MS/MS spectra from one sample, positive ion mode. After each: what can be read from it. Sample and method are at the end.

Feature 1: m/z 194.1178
56.965: 10; 58.066: 25 <C3H8N+>; 67.055: 7 <C5H7+>; 79.055: 8 <C6H7+>; 81.034: 8 <C5H5O+>; 81.070: 10 <C6H9+>; 89.060: 16; 91.055: 8 <C7H7+>; 93.070: 12 <C7H9+>; 95.049: 7 <C6H7O+ (C5H9NO lost)>; 105.070: 7 <C8H9+ (C3H7NO2 lost)>; 107.049: 17 <C7H7O+ (C4H9NO lost)>; 107.086: 7 <C8H11+ (C3H5NO2 lost)>; 135.044: 94 <C8H7O2+ (C3H9N lost)>; 136.048: 8; 136.931: 21; 138.066: 21; 154.942: 28; 170.914: 9; 172.953: 22; 176.933: 12; 194.117: 100 <C11H16NO2+ (precursor)>
What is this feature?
Composition C11H16NO2+; not identified further. Estimated probability 0.96. RT = 1.8 min

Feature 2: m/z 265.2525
55.055: 64 <C4H7+>; 57.071: 55 <C4H9+>; 67.055: 62 <C5H7+>; 69.071: 84 <C5H9+>; 71.086: 27 <C5H11+>; 81.070: 90 <C6H9+>; 83.086: 39 <C6H11+>; 84.960: 57; 91.055: 34 <C7H7+>; 93.071: 52 <C7H9+>; 95.086: 100 <C7H11+>; 97.065: 16 <C6H9O+>; 107.086: 33 <C8H11+>; 109.102: 52 <C8H13+>; 121.102: 35 <C9H13+>; 122.071: 30; 135.117: 28 <C10H15+>; 153.041: 44; 202.896: 28; 220.906: 28; 247.242: 35; 265.253: 79 <C18H33O+ (precursor)>
Which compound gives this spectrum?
Formula only (level 4): ion C18H33O+; adduct uncertain. RT = 1.8 min

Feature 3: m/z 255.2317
55.055: 77 <C4H7+>; 55.935: 34; 57.071: 93 <C4H9+>; 67.055: 61 <C5H7+>; 69.070: 100 <C5H9+>; 71.086: 49 <C5H11+>; 81.070: 88 <C6H9+>; 83.086: 74 <C6H11+>; 84.960: 84; 85.102: 28 <C6H13+>; 93.070: 30 <C7H9+>; 95.086: 85 <C7H11+>; 97.101: 43 <C7H13+>; 107.086: 24 <C8H11+>; 109.102: 55 <C8H13+>; 121.101: 35 <C9H13+>; 136.061: 28; 158.928: 26; 183.912: 27; 213.923: 53; 219.211: 30 <C16H27+ (2 H2O lost)>; 232.927: 33
Which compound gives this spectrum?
Composition C16H31O2+; not identified further. Estimated probability 1.00. RT = 1.8 min

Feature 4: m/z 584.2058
70.066: 5 <C4H8N+>; 71.061: 8 <C3H7N2+>; 77.006: 10 <C2H5OS+>; 78.038: 9 <C2H8NS+>; 81.034: 5 <C5H5O+>; 85.040: 5 <C3H5N2O+>; 112.051: 5 <C4H6N3O+>; 118.032: 24 <C4H8NOS+>; 130.032: 11 <C5H8NOS+>; 130.050: 11 <C5H8NO3+>; 131.045: 17 <C4H7N2O3+>; 136.062: 8; 147.059: 61 <C5H11N2OS+>; 149.074: 22 <C5H13N2OS+>; 177.033: 24; 181.061: 5 <C8H9N2O3+>; 185.038: 17 <C7H9N2O2S+>; 231.043: 33; 325.099: 100 <C9H17N4O9+>; 326.102: 9; 436.130: 8; 454.142: 35
What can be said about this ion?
Ion C21H38N5O10S2+, likely [M+H]+ of C21H37N5O10S2; structure open. Estimated probability 0.93. RT = 2.0 min.
Structure candidates for C21H37N5O10S2 [M+H]+, most likely first: CC(C)(CO)C(O)C(=O)NCCC(=O)NCCSSCC(NC(=O)CCC(N)C(=O)O)C(=O)NCC(=O)O (in silico): 0.23; not listed: 0.77

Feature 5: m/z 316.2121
58.066: 3; 60.045: 3; 62.061: 6 <C2H8NO+>; 67.055: 4; 70.066: 11 <C4H8N+>; 72.081: 8 <C4H10N+>; 81.034: 4; 81.070: 15 <C6H9+>; 84.045: 5 <C4H6NO+>; 84.081: 20 <C5H10N+>; 86.097: 13 <C5H12N+>; 102.092: 100 <C5H12NO+>; 103.095: 5; 110.072: 3; 115.039: 7 <C5H7O3+>; 123.117: 17 <C9H15+>; 128.107: 4 <C7H14NO+>; 129.102: 5; 136.062: 3; 137.046: 3; 268.129: 4; 316.211: 52 <C16H30NO5+ (precursor)>
Annotation?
Ion C16H30NO5+, likely [M+H]+ of C16H29NO5; structure open. Class: Fatty Acyls. Estimated probability 0.93. RT = 2.1 min.
Structure candidates for C16H29NO5 [M+H]+, most likely first: COC(=O)CCC(=O)OCCN1C(C)(C)CC(O)CC1(C)C: 0.10; CC1(C)CC(OC(=O)CCCC(=O)O)CC(C)(C)N1CCO (in silico): 0.04; COC(=O)CCC(=O)OC1CC(C)(C)N(CCO)C(C)(C)C1 (in silico): 0.04; not listed: 0.82

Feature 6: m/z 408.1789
56.050: 4 <C3H6N+>; 60.081: 14 <C3H10N+>; 70.066: 31 <C4H8N+>; 71.074: 4; 72.081: 11 <C4H10N+>; 79.055: 5; 81.034: 4; 81.070: 3; 84.045: 9 <C4H6NO+>; 84.081: 23 <C5H10N+>; 85.029: 3; 86.097: 59 <C5H12N+>; 91.054: 3; 104.107: 100 <C5H14NO+>; 109.065: 7 <C7H9O+>; 110.072: 8 <C5H8N3+>; 120.081: 4; 125.000: 26; 129.102: 9 <C6H13N2O+>; 137.046: 6 <C5H5N4O+>; 184.073: 88 <C4H11FN3O4+>; 408.177: 27 <C17H23FN7O4+ (precursor)>
Annotation?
Level 4: C17H22FN7O4 | [M+H]+. RT = 2.1 min

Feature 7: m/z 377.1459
53.039: 2 <C4H5+>; 57.034: 9 <C3H5O+>; 61.029: 3 <C2H5O2+>; 69.034: 16 <C4H5O+>; 70.066: 5; 71.013: 2 <C3H3O2+>; 71.050: 4 <C4H7O+>; 73.029: 3 <C3H5O2+>; 75.045: 3 <C3H7O2+>; 81.034: 4 <C5H5O+>; 84.081: 3; 86.097: 3; 99.044: 6 <C5H7O2+>; 172.087: 29 <C10H10N3+>; 173.091: 3; 198.066: 7 <C11H8N3O+>; 200.082: 6 <C11H10N3O+>; 216.077: 15 <C11H10N3O2+>; 243.087: 67 <C11H15O6+>; 244.091: 8; 359.134: 3; 377.145: 100 <C17H21N4O6+ (precursor)>
Best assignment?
[M+H]+, C17H20N4O6, Cc1cc2nc3c(=O)[nH]c(=O)nc-3n(CC(O)C(O)C(O)CO)c2cc1C, Riboflavin [level 2] Regioisomers cannot be ruled out by MS2. (Organoheterocyclic compounds / Pteridines and derivatives). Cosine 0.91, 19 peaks. RT = 2.1 min

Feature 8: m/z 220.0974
68.050: 8 <C4H6N+>; 72.045: 7 <C3H6NO+>; 79.055: 18 <C6H7+>; 81.034: 5 <C5H5O+>; 91.055: 20 <C7H7+>; 103.055: 20 <C8H7+>; 105.070: 100 <C8H9+>; 106.073: 9; 107.049: 20 <C7H7O+>; 117.070: 5 <C9H9+>; 120.081: 13 <C8H10N+>; 129.070: 20 <C10H9+ (C2H5NO3 lost)>; 130.065: 16 <C9H8N+ (C3H6O3 lost)>; 131.049: 8 <C9H7O+ (C3H7NO2 lost)>; 131.085: 4 <C10H11+ (C2H3NO3 lost)>; 144.081: 6 <C10H10N+ (C2H4O3 lost)>; 145.065: 4; 146.096: 17 <C10H12N+ (C2H2O3 lost)>; 156.081: 19 <C11H10N+ (CH2O2 + H2O lost)>; 174.091: 93 <C11H12NO+ (CH2O2 lost)>; 175.095: 11; 220.097: 100 <C12H14NO3+ (precursor)>
What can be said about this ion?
Composition C12H14NO3+; not identified further. Estimated probability 0.99. RT = 2.3 min

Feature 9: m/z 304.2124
55.055: 5 <C4H7+>; 57.034: 2; 60.082: 9 <C3H10N+>; 69.034: 2; 79.055: 2; 81.034: 2; 81.070: 2; 83.086: 3; 85.029: 100 <C4H5O2+>; 86.032: 4; 97.101: 3; 103.039: 3; 113.060: 17 <C6H9O2+>; 125.096: 4; 144.102: 3; 145.050: 5 <C6H9O4+>; 245.138: 2; 304.211: 58 <C15H30NO5+ (precursor)>
Best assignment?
Fragments are those of a acylcarnitine. Mass fits CAR 8:0;O, C15H29NO5, as [M+H]+. Only the carbons, unsaturation and extra oxygens of the chain are known. RT = 2.3 min

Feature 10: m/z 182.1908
55.055: 10 <C4H7+>; 56.943: 4; 56.966: 2; 67.055: 1 <C5H7+>; 72.938: 6; 79.055: 1 <C6H7+>; 81.070: 1 <C6H9+>; 83.086: 21 <C6H11+ (C6H13N lost)>; 84.089: 1; 93.070: 1 <C7H9+ (C5H15N lost)>; 95.086: 1 <C7H11+ (C5H13N lost)>; 97.969: 3; 100.112: 18 <C6H14N+ (C6H10 lost)>; 107.049: 2; 109.065: 1; 113.964: 14; 121.065: 1; 123.081: 1; 131.974: 1; 141.959: 5; 159.969: 2; 182.190: 100 <C12H24N+ (precursor)>
Best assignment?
Composition C12H24N+; not identified further. Class: Organonitrogen compounds. Estimated probability 1.00. RT = 2.3 min

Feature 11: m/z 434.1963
58.996: 10 <C2H3S+>; 67.055: 18 <C5H7+>; 70.066: 8 <C4H8N+>; 71.086: 10 <C5H11+>; 76.022: 69 <C2H6NS+>; 84.045: 22 <C4H6NO+>; 86.097: 9 <C5H12N+>; 89.006: 10 <C3H5OS+>; 99.081: 10 <C6H11O+>; 109.101: 16 <C8H13+>; 116.017: 13 <C4H6NOS+>; 127.112: 28 <C8H15O+>; 130.050: 8 <C5H8NO3+>; 159.084: 100 <C8H15OS+>; 162.022: 29 <C5H8NO3S+>; 179.049: 37; 202.126: 20 <C10H20NOS+>; 287.142: 88 <C13H23N2O3S+>; 288.150: 10; 305.153: 15 <C13H25N2O4S+>; 359.164: 17 <C16H27N2O5S+ (C2H5NO2 lost)>; 432.205: 9
What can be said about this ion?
Ion C18H32N3O7S+, likely [M+H]+ of C18H31N3O7S; structure open. Class: Carboxylic acids and derivatives. Estimated probability 0.96. RT = 2.3 min.
Structure candidates for C18H31N3O7S [M+H]+, most likely first: CCCCCC(=O)CCSCC(NC(=O)CCC(N)C(=O)O)C(=O)NCC(=O)O (in silico): 0.21; not listed: 0.79

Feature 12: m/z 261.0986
55.019: 4 <C3H3O+>; 56.966: 8; 67.055: 7 <C5H7+>; 79.055: 14 <C6H7+>; 81.034: 6 <C5H5O+>; 81.070: 11 <C6H9+>; 85.029: 7 <C4H5O2+>; 91.055: 100 <C7H7+ benzyl/tropylium>; 92.058: 7; 93.070: 7 <C7H9+>; 95.050: 9 <C6H7O+>; 105.070: 8 <C8H9+>; 107.049: 23 <C7H7O+>; 109.065: 6 <C7H9O+>; 117.070: 8 <C9H9+>; 118.065: 7 <C8H8N+>; 121.065: 5 <C8H9O+>; 129.070: 7 <C10H9+>; 131.086: 5 <C10H11+>; 133.065: 4 <C9H9O+>; 148.076: 8 <C9H10NO+>; 261.096: 18
Annotation?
Benznidazole, O=C(Cn1ccnc1[N+](=O)[O-])NCc1ccccc1; C12H12N4O3, [M+H]+. No standard was run. Class: Allyl-type 1,3-dipolar organic compounds. Estimated probability 0.98. RT = 2.4 min.
Structure candidates for C12H12N4O3 [M+H]+, most likely first: Benznidazole, O=C(Cn1ccnc1[N+](=O)[O-])NCc1ccccc1: 0.98; not listed: 0.02

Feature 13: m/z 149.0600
57.034: 8 <C3H5O+ (C6H4O lost)>; 65.039: 10 <C5H5+ (C4H4O2 lost)>; 67.055: 12 <C5H7+ (C4H2O2 lost)>; 79.055: 23 <C6H7+ (C3H2O2 lost)>; 81.071: 14; 84.045: 12; 91.055: 48 <C7H7+ (C2H2O2 lost)>; 93.070: 24 <C7H9+ (C2O2 lost)>; 95.050: 9 <C6H7O+ (C3H2O lost)>; 103.055: 9 <C8H7+ (CH2O2 lost)>; 105.034: 100 <C7H5O+ (C2H4O lost)>; 105.070: 38 <C8H9+ (CO2 lost)>; 106.037: 8; 107.049: 14 <C7H7O+ (C2H2O lost)>; 107.086: 12; 119.086: 13; 121.029: 17 <C7H5O2+ (C2H4 lost)>; 121.065: 10 <C8H9O+ (CO lost)>; 129.070: 18; 131.086: 11; 147.080: 22; 149.060: 89 <C9H9O2+ (precursor)>
What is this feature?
Composition C9H9O2+; not identified further. Estimated probability 1.00. RT = 2.4 min.
Structure candidates, most likely first: Ethyl salicylate, CCOC(=O)c1ccccc1O as [M+H-H2O]+: 0.11; Vinyl benzoate, C=COC(=O)c1ccccc1 as [M+H]+: 0.05; 4-ethoxybenzoic acid, CCOc1ccc(C(=O)O)cc1 as [M+H-H2O]+: 0.03; not listed: 0.81

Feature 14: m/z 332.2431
57.034: 3; 60.082: 9 <C3H10N+>; 67.055: 5 <C5H7+>; 69.071: 7 <C5H9+>; 79.055: 5 <C6H7+>; 81.034: 3; 81.070: 4 <C6H9+>; 85.029: 100 <C4H5O2+>; 86.032: 4; 91.055: 5 <C7H7+>; 93.070: 4 <C7H9+>; 95.086: 3; 103.039: 3; 105.070: 4; 107.049: 4 <C7H7O+>; 109.065: 4 <C7H9O+>; 117.070: 2; 129.070: 2; 137.046: 43 <C4H9O5+>; 144.102: 3; 145.049: 4 <C6H9O4+>; 332.243: 54 <C17H34NO5+ (precursor)>
Best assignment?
CAR 10:0;O, C17H33NO5, [M+H]+; acylcarnitine by its class-specific fragments. RT = 2.4 min

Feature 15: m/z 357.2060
67.055: 46 <C5H7+>; 79.055: 76 <C6H7+>; 81.070: 58 <C6H9+>; 85.029: 100 <C4H5O2+>; 91.055: 69 <C7H7+>; 93.070: 53 <C7H9+>; 95.086: 28 <C7H11+>; 105.070: 59 <C8H9+>; 107.049: 38 <C7H7O+>; 107.086: 24 <C8H11+>; 109.065: 33 <C7H9O+>; 117.070: 48 <C9H9+>; 119.086: 32 <C9H11+>; 129.070: 43 <C10H9+>; 131.086: 42 <C10H11+>; 143.086: 31 <C11H11+>; 145.101: 25 <C11H13+>; 147.080: 25 <C10H11O+>; 155.085: 27 <C12H11+>; 169.101: 25 <C13H13+>; 339.196: 33 <C22H27O3+ (H2O lost)>; 357.207: 63 <C22H29O4+ (precursor)>
Best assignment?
Composition C22H29O4+; not identified further. Estimated probability 0.91. RT = 2.4 min

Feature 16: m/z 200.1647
55.055: 16 <C4H7+>; 55.935: 17; 67.055: 50 <C5H7+>; 69.071: 28 <C5H9+>; 71.050: 18 <C4H7O+>; 79.055: 12 <C6H7+>; 81.070: 100 <C6H9+>; 85.065: 35 <C5H9O+>; 91.055: 17 <C7H7+>; 93.070: 9 <C7H9+>; 95.086: 95 <C7H11+>; 105.070: 14 <C8H9+ (C3H13NO2 lost)>; 119.086: 12 <C9H11+ (C2H11NO2 lost)>; 121.101: 11 <C9H13+ (C2H9NO2 lost)>; 123.117: 10 <C9H15+ (C2H7NO2 lost)>; 128.951: 32; 129.070: 9; 135.945: 10; 147.117: 30 <C11H15+ (2 H2O + NH3 lost)>; 158.961: 15; 165.127: 25 <C11H17O+ (H2O + NH3 lost)>; 183.138: 17 <C11H19O2+ (NH3 lost)>
Which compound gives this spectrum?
Composition C11H22NO2+; not identified further. Estimated probability 0.96. RT = 2.5 min

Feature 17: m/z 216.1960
55.055: 92 <C4H7+>; 57.071: 36 <C4H9+>; 67.055: 50 <C5H7+>; 69.071: 97 <C5H9+>; 79.055: 41 <C6H7+>; 81.070: 80 <C6H9+>; 83.086: 96 <C6H11+>; 91.055: 53 <C7H7+>; 93.070: 46 <C7H9+>; 95.086: 57 <C7H11+>; 97.065: 36 <C6H9O+>; 97.102: 59 <C7H13+>; 105.070: 43 <C8H9+>; 107.086: 53 <C8H11+>; 117.070: 29; 121.101: 42 <C9H13+ (C3H13NO2 lost)>; 129.070: 41; 143.086: 49; 163.148: 100 <C12H19+ (2 H2O + NH3 lost)>; 181.159: 53 <C12H21O+ (H2O + NH3 lost)>; 198.185: 35 <C12H24NO+ (H2O lost)>; 200.107: 33
Best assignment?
Composition C12H26NO2+; not identified further. Estimated probability 1.00. RT = 2.5 min

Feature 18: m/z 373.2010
55.019: 36 <C3H3O+>; 57.034: 45 <C3H5O+>; 67.055: 56 <C5H7+>; 79.055: 82 <C6H7+>; 81.070: 80 <C6H9+>; 91.055: 100 <C7H7+>; 93.070: 69 <C7H9+>; 95.050: 45 <C6H7O+>; 95.086: 35 <C7H11+>; 105.070: 80 <C8H9+>; 107.050: 66 <C7H7O+>; 107.086: 35 <C8H11+>; 109.065: 65 <C7H9O+>; 117.070: 68 <C9H9+>; 119.086: 49 <C9H11+>; 129.070: 66 <C10H9+>; 131.086: 71 <C10H11+>; 143.086: 37 <C11H11+>; 145.101: 38 <C11H13+>; 147.081: 39 <C10H11O+>; 155.085: 37 <C12H11+>; 373.201: 59 <C22H29O5+ (precursor)>
Which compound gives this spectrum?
Best ion formula, uncertain: C22H29O5+. Estimated probability 0.72. RT = 2.5 min

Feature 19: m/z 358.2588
60.082: 13 <C3H10N+>; 67.055: 15 <C5H7+>; 69.071: 9 <C5H9+>; 79.055: 16 <C6H7+>; 81.070: 27 <C6H9+>; 85.029: 100 <C4H5O2+>; 91.055: 15 <C7H7+>; 93.070: 11 <C7H9+>; 95.086: 19 <C7H11+>; 105.070: 15 <C8H9+>; 107.049: 7 <C7H7O+>; 107.086: 7 <C8H11+>; 109.065: 11 <C7H9O+>; 117.070: 10 <C9H9+>; 119.086: 8 <C9H11+>; 129.070: 11 <C10H9+>; 131.086: 11 <C10H11+>; 143.086: 7 <C11H11+>; 145.101: 7 <C11H13+>; 155.086: 6 <C12H11+>; 339.195: 8; 358.258: 62 <C19H36NO5+ (precursor)>
What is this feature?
Lipid: CAR 12:1;O (C19H35NO5, [M+H]+). The places of the oxygens and of any double bond are not determined. RT = 2.5 min

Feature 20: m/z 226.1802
55.055: 30 <C4H7+>; 56.966: 12; 57.071: 15 <C4H9+>; 67.055: 22 <C5H7+>; 69.071: 27 <C5H9+>; 79.055: 19 <C6H7+>; 81.070: 39 <C6H9+>; 83.086: 34 <C6H11+>; 91.055: 10; 93.070: 20 <C7H9+>; 95.086: 31 <C7H11+>; 97.065: 11 <C6H9O+>; 97.102: 20 <C7H13+>; 107.086: 23 <C8H11+>; 121.101: 18 <C9H13+>; 163.148: 23 <C12H19+ (CH5NO2 lost)>; 176.096: 10; 180.175: 45 <C12H22N+ (CH2O2 lost)>; 185.101: 14; 198.185: 11; 208.169: 15; 226.180: 100 <C13H24NO2+ (precursor)>
Annotation?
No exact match. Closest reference: FA 13:1;O2 ([M+H-H2O]+ 227.1642), shifted by -0.9840 (+HN -O). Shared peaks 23, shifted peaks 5. That gives C13H24NO2+. Likely change: O replaced by NH (such as acid to amide). The link is tentative. RT = 2.5 min

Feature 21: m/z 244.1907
55.055: 12 <C4H7+>; 57.071: 6 <C4H9+>; 67.055: 9 <C5H7+>; 69.071: 12 <C5H9+>; 79.055: 7 <C6H7+>; 81.070: 18 <C6H9+>; 83.086: 14 <C6H11+>; 91.055: 6 <C7H7+>; 93.070: 9 <C7H9+>; 95.086: 14 <C7H11+>; 97.065: 4 <C6H9O+>; 97.102: 9 <C7H13+>; 105.070: 4 <C8H9+>; 107.086: 10 <C8H11+>; 121.101: 8 <C9H13+>; 131.086: 5 <C10H11+>; 163.148: 11 <C12H19+ (CH7NO3 lost)>; 180.175: 19 <C12H22N+ (CH2O2 + H2O lost)>; 198.186: 5 <C12H24NO+ (CH2O2 lost)>; 208.170: 8 <C13H22NO+ (2 H2O lost)>; 226.180: 100 <C13H24NO2+ (H2O lost)>; 227.184: 13
Annotation?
Ion C13H26NO3+, likely [M+H]+ of C13H25NO3; structure open. Estimated probability 0.96. RT = 2.5 min.
Structure candidates for C13H25NO3 [M+H]+, most likely first: 13-amino-13-oxotridecanoic acid, NC(=O)CCCCCCCCCCCC(=O)O (in silico): 0.21; not listed: 0.79

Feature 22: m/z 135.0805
55.019: 16 <C3H3O+ (C6H8 lost)>; 67.055: 12 <C5H7+ (C4H4O lost)>; 69.071: 3 <C5H9+ (C4H2O lost)>; 79.055: 32 <C6H7+ (C3H4O lost)>; 81.034: 7 <C5H5O+ (C4H6 lost)>; 81.071: 9 <C6H9+ (C3H2O lost)>; 91.055: 44 <C7H7+ (C2H4O lost)>; 93.070: 16 <C7H9+ (C2H2O lost)>; 95.050: 4 <C6H7O+ (C3H4 lost)>; 95.086: 4; 105.070: 17 <C8H9+ (CH2O lost)>; 106.074: 4; 107.050: 16 <C7H7O+ (C2H4 lost)>; 107.086: 13 <C8H11+ (CO lost)>; 109.065: 8 <C7H9O+ (C2H2 lost)>; 115.055: 6; 117.070: 23 <C9H9+ (H2O lost)>; 118.065: 4; 119.036: 3; 133.065: 8; 133.101: 7; 135.081: 100 <C9H11O+ (precursor)>
Identity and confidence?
Composition C9H11O+; not identified further. Estimated probability 0.99. RT = 2.6 min

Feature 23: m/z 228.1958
55.055: 36 <C4H7+>; 57.071: 8 <C4H9+>; 67.055: 55 <C5H7+>; 69.071: 24 <C5H9+>; 79.055: 9 <C6H7+>; 81.070: 58 <C6H9+>; 83.086: 36 <C6H11+>; 91.055: 9 <C7H7+>; 93.070: 15 <C7H9+>; 95.086: 100 <C7H11+>; 97.065: 9 <C6H9O+>; 97.102: 23 <C7H13+>; 105.070: 9 <C8H9+>; 107.086: 8 <C8H11+>; 109.101: 52 <C8H13+>; 111.081: 8 <C7H11O+>; 119.086: 12 <C9H11+>; 133.101: 13 <C10H13+ (C3H13NO2 lost)>; 175.148: 44 <C13H19+ (2 H2O + NH3 lost)>; 193.159: 25 <C13H21O+ (H2O + NH3 lost)>; 211.169: 10 <C13H23O2+ (NH3 lost)>; 228.196: 14 <C13H26NO2+ (precursor)>
What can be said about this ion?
Best ion formula, uncertain: C13H26NO2+. Estimated probability 0.86. RT = 2.6 min

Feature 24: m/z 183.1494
55.055: 7 <C4H7+>; 56.943: 8; 57.071: 25 <C4H9+>; 67.055: 3; 72.081: 100 <C4H10N+>; 72.938: 10; 73.085: 4; 81.070: 4 <C6H9+>; 83.050: 5 <C5H7O+>; 86.097: 4 <C5H12N+ (C5H7NO lost)>; 95.086: 3; 97.969: 4; 100.076: 35 <C5H10NO+ (C5H9N lost)>; 113.964: 28; 114.957: 3; 116.972: 5; 129.070: 3; 131.974: 3; 141.070: 3; 141.959: 11; 156.138: 7 <C9H18NO+ (HCN lost)>; 159.969: 3
What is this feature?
Composition C10H19N2O+; not identified further. Estimated probability 0.92. RT = 2.6 min

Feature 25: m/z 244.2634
55.055: 1 <C4H7+>; 57.071: 22 <C4H9+>; 58.074: 1; 62.061: 24 <C2H8NO+>; 63.064: 1; 67.055: 1; 69.071: 1; 71.086: 14 <C5H11+>; 79.055: 1; 81.070: 1; 83.086: 1; 85.102: 6 <C6H13+>; 91.055: 1; 93.070: 1; 95.086: 1; 109.065: 1; 117.070: 1; 129.070: 1; 131.086: 1; 183.117: 1; 226.181: 1; 244.263: 100 <C15H34NO+ (precursor)>
What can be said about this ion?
Ion C15H34NO+, likely [M+H]+ of C15H33NO; structure open. Estimated probability 0.98. RT = 2.6 min.
Structure candidates for C15H33NO [M+H]+, most likely first: 2-(tridecan-2-ylamino)ethanol, CCCCCCCCCCCC(C)NCCO: 0.16; not listed: 0.84

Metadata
Source: Mus musculus
MS platform: Q Exactive
Method: C8 column, positive mode, Q Exactive
Material: heart slices
Extract: methanol-water (1:1)
Latitude and longitude as deposited: 35.19 N, 97.44 W
Dataset: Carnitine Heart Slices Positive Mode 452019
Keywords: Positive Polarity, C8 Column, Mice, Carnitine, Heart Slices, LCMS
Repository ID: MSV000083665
